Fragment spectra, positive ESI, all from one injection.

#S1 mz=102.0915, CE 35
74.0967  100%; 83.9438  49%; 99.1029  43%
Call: Composition C5H12NO+; not identified further. tR 2411 s.

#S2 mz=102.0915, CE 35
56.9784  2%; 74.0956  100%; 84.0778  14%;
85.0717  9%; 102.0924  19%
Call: Composition C5H12NO+; not identified further. tR 2547 s.

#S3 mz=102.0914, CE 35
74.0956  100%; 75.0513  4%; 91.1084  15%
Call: Composition C5H12NO+; not identified further. tR 2471 s.

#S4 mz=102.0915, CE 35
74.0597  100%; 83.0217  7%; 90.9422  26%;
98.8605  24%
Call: Composition C5H12NO+; not identified further. tR 2347 s.

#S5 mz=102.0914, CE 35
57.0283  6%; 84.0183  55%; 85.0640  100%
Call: Composition C5H12NO+; not identified further. tR 2433 s.

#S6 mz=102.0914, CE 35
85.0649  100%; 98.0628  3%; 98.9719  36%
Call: Composition C5H12NO+; not identified further. tR 1648 s.

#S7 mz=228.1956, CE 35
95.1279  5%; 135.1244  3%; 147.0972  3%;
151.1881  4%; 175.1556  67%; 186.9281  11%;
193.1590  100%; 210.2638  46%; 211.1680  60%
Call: Composition C13H26NO2+; not identified further. tR 2138 s.

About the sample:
Listed for the study as a whole: Physcomitrium patens, blank sample
MS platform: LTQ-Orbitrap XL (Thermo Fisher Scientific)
Sample metadata: strain: Gransden; organism: Physcomitrium patens; treatment: 18O treatment
Project: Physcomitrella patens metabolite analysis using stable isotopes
